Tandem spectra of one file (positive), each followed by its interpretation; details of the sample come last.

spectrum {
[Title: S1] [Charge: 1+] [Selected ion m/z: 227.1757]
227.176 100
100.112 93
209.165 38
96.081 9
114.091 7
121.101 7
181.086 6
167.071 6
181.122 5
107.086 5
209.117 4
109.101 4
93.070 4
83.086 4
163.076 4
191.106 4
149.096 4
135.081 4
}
Best ion formula, uncertain: C12H23N2O2+. Estimated probability 0.88. tR 0.5 min.
Annotated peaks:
227.176 precursor
209.165 C12H21N2O+ (loss of H2O)
181.122 C11H17O2+ (loss of CH6N2)
149.096 C10H13O+ (loss of C2H10N2O)
135.081 C9H11O+ (loss of C3H12N2O)
121.101 C9H13+
114.091 C6H12NO+
109.101 C8H13+
107.086 C8H11+
100.112 C6H14N+
96.081 C6H10N+
93.070 C7H9+
83.086 C6H11+

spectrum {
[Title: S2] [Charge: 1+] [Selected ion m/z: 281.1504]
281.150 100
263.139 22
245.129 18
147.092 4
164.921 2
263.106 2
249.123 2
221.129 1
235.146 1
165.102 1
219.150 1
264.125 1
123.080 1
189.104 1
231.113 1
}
Composition C14H21N2O4+; not identified further. Estimated probability 0.99. tR 0.7 min.
Annotated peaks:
281.150 precursor
263.139 C14H19N2O3+ (loss of H2O)
249.123 C13H17N2O3+ (loss of CH4O)
245.129 C14H17N2O2+ (loss of 2 H2O)
221.129 C12H17N2O2+ (loss of C2H4O2)
219.150 C13H19N2O+ (loss of CH2O3)
165.102 C9H13N2O+
147.092 C9H11N2+

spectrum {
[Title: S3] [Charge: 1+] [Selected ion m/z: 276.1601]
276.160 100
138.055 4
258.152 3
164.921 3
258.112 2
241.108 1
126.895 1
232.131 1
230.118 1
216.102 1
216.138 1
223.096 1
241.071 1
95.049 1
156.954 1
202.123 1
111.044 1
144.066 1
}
Composition C16H22NO3+; not identified further. Estimated probability 0.91. tR 0.8 min.
Annotated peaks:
276.160 precursor
230.118 C14H16NO2+ (loss of C2H6O)
216.138 C14H18NO+ (loss of C2H4O2)
216.102 C13H14NO2+ (loss of C3H8O)
202.123 C13H16NO+ (loss of C3H6O2)
144.066 C6H10NO3+
138.055 C7H8NO2+
111.044 C6H7O2+
95.049 C6H7O+

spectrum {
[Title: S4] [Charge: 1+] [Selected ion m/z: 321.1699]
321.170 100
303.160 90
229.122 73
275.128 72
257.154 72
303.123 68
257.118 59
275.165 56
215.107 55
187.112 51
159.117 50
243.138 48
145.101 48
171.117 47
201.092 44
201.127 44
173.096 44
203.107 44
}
C18H25O5+; most likely C18H24O5 as [M+H]+. No structure assigned. Estimated probability 0.87. tR 0.0 min.
Annotated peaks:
321.170 precursor
303.160 C18H23O4+ (loss of H2O)
275.165 C17H23O3+ (loss of CH2O2)
275.128 C16H19O4+ (loss of C2H6O)
257.154 C17H21O2+ (loss of CH2O2 + H2O)
257.118 C16H17O3+ (loss of C2H8O2)
243.138 C16H19O2+ (loss of C2H6O3)
229.122 C15H17O2+ (loss of C3H8O3)
215.107 C14H15O2+
203.107 C13H15O2+
201.127 C14H17O+
201.092 C13H13O2+
187.112 C13H15O+
173.096 C12H13O+
171.117 C13H15+
159.117 C12H15+
145.101 C11H13+

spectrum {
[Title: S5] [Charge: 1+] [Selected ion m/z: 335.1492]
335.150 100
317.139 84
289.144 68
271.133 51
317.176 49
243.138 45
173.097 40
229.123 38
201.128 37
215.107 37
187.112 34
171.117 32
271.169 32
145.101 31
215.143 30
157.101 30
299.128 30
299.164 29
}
C18H23O6+; most likely C18H22O6 as [M+H]+. No structure assigned. Estimated probability 0.73. tR 0.1 min.
Annotated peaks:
335.150 precursor
317.139 C18H21O5+ (loss of H2O)
299.128 C18H19O4+ (loss of 2 H2O)
289.144 C17H21O4+ (loss of CH2O2)
271.133 C17H19O3+ (loss of CH2O2 + H2O)
243.138 C16H19O2+ (loss of C2H4O4)
229.123 C15H17O2+
215.143 C15H19O+
215.107 C14H15O2+
201.128 C14H17O+
187.112 C13H15O+
173.097 C12H13O+
171.117 C13H15+
157.101 C12H13+
145.101 C11H13+

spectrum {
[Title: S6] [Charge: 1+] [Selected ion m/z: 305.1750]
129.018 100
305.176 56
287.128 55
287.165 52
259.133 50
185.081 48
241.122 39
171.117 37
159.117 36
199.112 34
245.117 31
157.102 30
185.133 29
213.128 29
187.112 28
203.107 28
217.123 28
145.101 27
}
Composition C18H25O4+; not identified further. Estimated probability 1.00. tR 0.2 min.
Annotated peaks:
305.176 precursor
287.165 C18H23O3+ (loss of H2O)
259.133 C16H19O3+ (loss of C2H6O)
245.117 C15H17O3+ (loss of C3H8O)
241.122 C16H17O2+ (loss of C2H8O2)
217.123 C14H17O2+ (loss of C4H8O2)
213.128 C15H17O+ (loss of C3H8O3)
203.107 C13H15O2+
199.112 C14H15O+
187.112 C13H15O+
185.133 C14H17+
185.081 C9H13O4+
171.117 C13H15+
159.117 C12H15+
157.102 C12H13+
145.101 C11H13+
129.018 C5H5O4+

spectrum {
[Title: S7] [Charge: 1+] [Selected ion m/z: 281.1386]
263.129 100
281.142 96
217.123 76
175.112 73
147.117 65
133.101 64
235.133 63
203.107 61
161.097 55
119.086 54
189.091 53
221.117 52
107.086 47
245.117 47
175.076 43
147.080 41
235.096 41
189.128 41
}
Unassigned. tR 0.2 min.

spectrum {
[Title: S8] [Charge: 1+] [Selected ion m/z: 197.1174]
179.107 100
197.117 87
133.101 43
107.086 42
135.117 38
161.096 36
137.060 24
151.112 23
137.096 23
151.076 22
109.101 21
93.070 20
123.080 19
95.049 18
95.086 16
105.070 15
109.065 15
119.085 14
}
Level 3: C11H16O3 | [M+H]+ | Loliolide or isomer | CC1(C)CC(O)CC2(C)OC(=O)C=C12. tR 0.5 min.
Annotated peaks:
197.117 precursor
179.107 C11H15O2+ (loss of H2O)
161.096 C11H13O+ (loss of 2 H2O)
151.112 C10H15O+ (loss of CH2O2)
151.076 C9H11O2+ (loss of C2H6O)
137.096 C9H13O+ (loss of C2H4O2)
137.060 C8H9O2+ (loss of C3H8O)
135.117 C10H15+ (loss of CH2O3)
133.101 C10H13+ (loss of CH2O2 + H2O)
123.080 C8H11O+ (loss of C3H6O2)
119.085 C9H11+ (loss of C2H6O3)
109.101 C8H13+ (loss of C3H4O3)
109.065 C7H9O+ (loss of C4H8O2)
107.086 C8H11+ (loss of C3H6O3)
105.070 C8H9+ (loss of C3H8O3)
95.086 C7H11+
95.049 C6H7O+
93.070 C7H9+

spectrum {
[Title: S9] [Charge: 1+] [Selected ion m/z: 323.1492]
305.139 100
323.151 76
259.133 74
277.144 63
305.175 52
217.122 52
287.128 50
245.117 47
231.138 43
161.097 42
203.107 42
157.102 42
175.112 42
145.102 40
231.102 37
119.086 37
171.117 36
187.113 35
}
C17H23O6+; most likely C17H22O6 as [M+H]+. No structure assigned. Estimated probability 0.89. tR 0.0 min.
Annotated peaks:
323.151 precursor
305.139 C17H21O5+ (loss of H2O)
287.128 C17H19O4+ (loss of 2 H2O)
277.144 C16H21O4+ (loss of CH2O2)
259.133 C16H19O3+ (loss of CH2O2 + H2O)
245.117 C15H17O3+ (loss of C2H6O3)
231.138 C15H19O2+ (loss of C2H4O4)
231.102 C14H15O3+ (loss of C3H8O3)
217.122 C14H17O2+
203.107 C13H15O2+
187.113 C13H15O+
175.112 C12H15O+
171.117 C13H15+
161.097 C11H13O+
157.102 C12H13+
145.102 C11H13+
119.086 C9H11+

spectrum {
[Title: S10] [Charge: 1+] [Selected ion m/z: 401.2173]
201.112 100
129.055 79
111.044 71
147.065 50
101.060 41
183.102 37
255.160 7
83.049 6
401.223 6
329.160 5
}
Composition C20H33O8+; not identified further. Class: Carboxylic acids and derivatives. Estimated probability 1.00. tR 0.1 min.
Annotated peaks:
329.160 C16H25O7+ (loss of C4H8O)
255.160 C14H23O4+
201.112 C10H17O4+
183.102 C10H15O3+
147.065 C6H11O4+
129.055 C6H9O3+
111.044 C6H7O2+
101.060 C5H9O2+
83.049 C5H7O+

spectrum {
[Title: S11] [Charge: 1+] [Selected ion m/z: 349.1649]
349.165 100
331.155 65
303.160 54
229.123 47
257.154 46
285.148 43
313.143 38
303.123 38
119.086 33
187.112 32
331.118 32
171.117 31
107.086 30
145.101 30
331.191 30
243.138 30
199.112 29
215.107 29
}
Composition C19H25O6+; not identified further. Estimated probability 1.00. tR 0.1 min.
Annotated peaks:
349.165 precursor
331.155 C19H23O5+ (loss of H2O)
313.143 C19H21O4+ (loss of 2 H2O)
303.160 C18H23O4+ (loss of CH2O2)
303.123 C17H19O5+ (loss of C2H6O)
285.148 C18H21O3+ (loss of CH2O2 + H2O)
257.154 C17H21O2+ (loss of C2H4O4)
243.138 C16H19O2+
229.123 C15H17O2+
215.107 C14H15O2+
199.112 C14H15O+
187.112 C13H15O+
171.117 C13H15+
145.101 C11H13+
119.086 C9H11+
107.086 C8H11+

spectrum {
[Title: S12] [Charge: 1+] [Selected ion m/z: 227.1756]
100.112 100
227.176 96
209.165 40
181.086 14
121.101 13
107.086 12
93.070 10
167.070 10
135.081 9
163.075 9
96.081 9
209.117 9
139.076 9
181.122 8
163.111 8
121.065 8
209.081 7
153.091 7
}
Best ion formula, uncertain: C12H23N2O2+. Estimated probability 0.81. tR 0.2 min.
Annotated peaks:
227.176 precursor
209.165 C12H21N2O+ (loss of H2O)
181.122 C11H17O2+ (loss of CH6N2)
163.111 C11H15O+ (loss of CH8N2O)
153.091 C9H13O2+ (loss of C3H10N2)
139.076 C8H11O2+ (loss of C4H12N2)
135.081 C9H11O+ (loss of C3H12N2O)
121.101 C9H13+
121.065 C8H9O+
107.086 C8H11+
100.112 C6H14N+
96.081 C6H10N+
93.070 C7H9+

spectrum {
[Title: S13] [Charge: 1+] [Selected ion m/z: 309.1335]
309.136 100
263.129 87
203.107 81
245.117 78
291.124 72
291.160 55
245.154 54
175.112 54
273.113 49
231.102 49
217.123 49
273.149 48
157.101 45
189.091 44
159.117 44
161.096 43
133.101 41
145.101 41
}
Unassigned. tR 0.4 min.

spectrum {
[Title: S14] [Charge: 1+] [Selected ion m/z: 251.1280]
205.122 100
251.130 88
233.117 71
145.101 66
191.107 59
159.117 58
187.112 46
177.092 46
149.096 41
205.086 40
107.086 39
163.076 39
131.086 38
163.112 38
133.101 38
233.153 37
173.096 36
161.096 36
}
No annotation. tR 0.4 min.

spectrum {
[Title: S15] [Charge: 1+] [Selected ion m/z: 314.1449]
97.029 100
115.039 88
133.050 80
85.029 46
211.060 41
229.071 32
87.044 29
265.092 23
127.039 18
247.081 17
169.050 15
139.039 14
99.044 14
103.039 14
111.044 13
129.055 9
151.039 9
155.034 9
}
C11H24NO9+; most likely C11H20O9 as [M+NH4]+. No structure assigned. Class: Organooxygen compounds. Estimated probability 0.98. tR 0.8 min.
Annotated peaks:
265.092 C10H17O8+ (loss of CH7NO)
229.071 C10H13O6+ (loss of CH11NO3)
211.060 C10H11O5+
169.050 C8H9O4+
155.034 C7H7O4+
151.039 C8H7O3+
139.039 C7H7O3+
133.050 C5H9O4+
129.055 C6H9O3+
127.039 C6H7O3+
115.039 C5H7O3+
111.044 C6H7O2+
103.039 C4H7O3+
99.044 C5H7O2+
97.029 C5H5O2+
87.044 C4H7O2+
85.029 C4H5O2+

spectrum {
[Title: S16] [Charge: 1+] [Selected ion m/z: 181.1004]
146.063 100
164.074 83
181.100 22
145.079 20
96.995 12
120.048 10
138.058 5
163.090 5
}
C6H17N2O2S+; most likely C6H16N2O2S as [M+H]+. No structure assigned. Estimated probability 0.77. tR 0.5 min.
Annotated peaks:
181.100 precursor
164.074 C6H14NO2S+ (loss of NH3)
163.090 C6H15N2OS+ (loss of H2O)
146.063 C6H12NOS+ (loss of H2O + NH3)
145.079 C6H13N2S+ (loss of 2 H2O)
138.058 C4H12NO2S+ (loss of C2H5N)
120.048 C4H10NOS+ (loss of C2H7NO)

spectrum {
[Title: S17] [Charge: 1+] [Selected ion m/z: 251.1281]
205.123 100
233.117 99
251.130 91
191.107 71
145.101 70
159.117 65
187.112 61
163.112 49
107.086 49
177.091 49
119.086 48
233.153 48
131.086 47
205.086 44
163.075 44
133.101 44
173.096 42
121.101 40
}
Not annotated. tR 0.2 min.

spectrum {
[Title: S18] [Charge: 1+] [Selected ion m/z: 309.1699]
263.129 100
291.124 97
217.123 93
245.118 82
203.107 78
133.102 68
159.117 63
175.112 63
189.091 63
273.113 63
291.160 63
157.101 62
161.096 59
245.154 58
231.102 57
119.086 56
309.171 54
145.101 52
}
Composition C17H25O5+; not identified further. Estimated probability 1.00. tR 0.2 min.
Annotated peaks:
309.171 precursor
291.160 C17H23O4+ (loss of H2O)
263.129 C15H19O4+ (loss of C2H6O)
245.154 C16H21O2+ (loss of CH2O2 + H2O)
245.118 C15H17O3+ (loss of C2H8O2)
231.102 C14H15O3+ (loss of C3H10O2)
217.123 C14H17O2+ (loss of C3H8O3)
203.107 C13H15O2+
189.091 C12H13O2+
175.112 C12H15O+
161.096 C11H13O+
159.117 C12H15+
157.101 C12H13+
145.101 C11H13+
133.102 C10H13+
119.086 C9H11+

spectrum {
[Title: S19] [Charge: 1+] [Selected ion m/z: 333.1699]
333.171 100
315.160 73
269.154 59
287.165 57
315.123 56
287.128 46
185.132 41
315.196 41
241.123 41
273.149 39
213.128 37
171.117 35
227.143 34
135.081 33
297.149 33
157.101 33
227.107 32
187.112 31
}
Composition C19H25O5+; not identified further. Estimated probability 1.00. tR 0.1 min.
Annotated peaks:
333.171 precursor
315.160 C19H23O4+ (loss of H2O)
297.149 C19H21O3+ (loss of 2 H2O)
287.165 C18H23O3+ (loss of CH2O2)
287.128 C17H19O4+ (loss of C2H6O)
273.149 C17H21O3+ (loss of C2H4O2)
269.154 C18H21O2+ (loss of CH2O2 + H2O)
241.123 C16H17O2+ (loss of C3H8O3)
227.143 C16H19O+
227.107 C15H15O2+
213.128 C15H17O+
187.112 C13H15O+
185.132 C14H17+
171.117 C13H15+
157.101 C12H13+
135.081 C9H11O+

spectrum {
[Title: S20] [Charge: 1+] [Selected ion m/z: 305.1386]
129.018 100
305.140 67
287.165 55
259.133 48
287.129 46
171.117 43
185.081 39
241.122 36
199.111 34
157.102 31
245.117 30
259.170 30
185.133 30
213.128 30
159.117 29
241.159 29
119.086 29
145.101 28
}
Composition C17H21O5+; not identified further. Estimated probability 0.99. tR 0.3 min.
Annotated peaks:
305.140 precursor
287.129 C17H19O4+ (loss of H2O)
259.133 C16H19O3+ (loss of CH2O2)
245.117 C15H17O3+ (loss of C2H4O2)
241.122 C16H17O2+ (loss of CH2O2 + H2O)
213.128 C15H17O+ (loss of C2H4O4)
199.111 C14H15O+
185.133 C14H17+
185.081 C9H13O4+
171.117 C13H15+
159.117 C12H15+
157.102 C12H13+
145.101 C11H13+
129.018 C5H5O4+
119.086 C9H11+

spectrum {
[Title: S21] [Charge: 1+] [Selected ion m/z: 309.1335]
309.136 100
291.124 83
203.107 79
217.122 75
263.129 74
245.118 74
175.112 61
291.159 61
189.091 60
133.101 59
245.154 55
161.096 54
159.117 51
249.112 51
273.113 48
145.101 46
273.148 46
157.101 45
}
No confident match or formula. tR 0.3 min.

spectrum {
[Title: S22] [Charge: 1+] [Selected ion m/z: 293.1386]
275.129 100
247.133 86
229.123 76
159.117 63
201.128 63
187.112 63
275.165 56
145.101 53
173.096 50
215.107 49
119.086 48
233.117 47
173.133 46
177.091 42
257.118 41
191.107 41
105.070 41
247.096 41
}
No confident match or formula. tR 0.1 min.

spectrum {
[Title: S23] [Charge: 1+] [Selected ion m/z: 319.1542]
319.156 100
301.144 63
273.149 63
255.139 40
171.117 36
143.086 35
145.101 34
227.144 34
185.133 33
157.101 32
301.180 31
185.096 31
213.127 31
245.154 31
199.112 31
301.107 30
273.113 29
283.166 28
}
Composition C18H23O5+; not identified further. Estimated probability 1.00. tR 0.4 min.
Annotated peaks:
319.156 precursor
301.144 C18H21O4+ (loss of H2O)
273.149 C17H21O3+ (loss of CH2O2)
273.113 C16H17O4+ (loss of C2H6O)
255.139 C17H19O2+ (loss of CH2O2 + H2O)
245.154 C16H21O2+ (loss of C2H2O3)
227.144 C16H19O+ (loss of C2H4O4)
213.127 C15H17O+
199.112 C14H15O+
185.133 C14H17+
185.096 C13H13O+
171.117 C13H15+
157.101 C12H13+
145.101 C11H13+
143.086 C11H11+

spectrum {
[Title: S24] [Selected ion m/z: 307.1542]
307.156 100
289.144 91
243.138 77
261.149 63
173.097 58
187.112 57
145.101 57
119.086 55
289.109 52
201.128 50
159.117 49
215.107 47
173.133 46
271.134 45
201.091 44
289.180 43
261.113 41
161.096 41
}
Unknown. tR 0.4 min.

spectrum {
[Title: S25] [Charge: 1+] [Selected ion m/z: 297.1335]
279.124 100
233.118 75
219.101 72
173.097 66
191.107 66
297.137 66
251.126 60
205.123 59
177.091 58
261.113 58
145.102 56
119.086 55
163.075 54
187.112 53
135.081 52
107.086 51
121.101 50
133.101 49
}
Not annotated. tR 0.3 min.

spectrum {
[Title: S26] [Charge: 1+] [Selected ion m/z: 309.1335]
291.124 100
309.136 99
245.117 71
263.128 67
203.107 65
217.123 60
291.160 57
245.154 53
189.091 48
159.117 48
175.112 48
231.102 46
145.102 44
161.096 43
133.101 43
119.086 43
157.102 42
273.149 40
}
Not annotated. tR 0.1 min.

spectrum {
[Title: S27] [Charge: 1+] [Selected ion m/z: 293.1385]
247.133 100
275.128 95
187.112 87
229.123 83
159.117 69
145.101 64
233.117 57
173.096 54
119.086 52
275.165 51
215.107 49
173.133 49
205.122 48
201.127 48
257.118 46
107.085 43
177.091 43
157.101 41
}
No annotation. tR 0.3 min.

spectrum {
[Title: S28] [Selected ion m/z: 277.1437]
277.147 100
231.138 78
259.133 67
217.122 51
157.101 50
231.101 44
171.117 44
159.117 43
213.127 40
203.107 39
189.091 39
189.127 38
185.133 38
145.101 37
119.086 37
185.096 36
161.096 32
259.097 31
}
Unknown. tR 0.3 min.

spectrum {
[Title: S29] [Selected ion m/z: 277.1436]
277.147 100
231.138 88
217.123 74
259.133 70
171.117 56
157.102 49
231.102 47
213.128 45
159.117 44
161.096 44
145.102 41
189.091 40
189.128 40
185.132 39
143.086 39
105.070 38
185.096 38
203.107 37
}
No confident match or formula. tR 0.1 min.

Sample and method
Source given for the study: environmental samples
Instrument: Q Exactive
Study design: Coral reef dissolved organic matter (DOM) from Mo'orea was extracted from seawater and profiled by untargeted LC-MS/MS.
Material: seawater DOM (PPL extract)
Method: Q Exactive LC-MS/MS, PPL extract
Setting: coral reef, Mo'orea
Study: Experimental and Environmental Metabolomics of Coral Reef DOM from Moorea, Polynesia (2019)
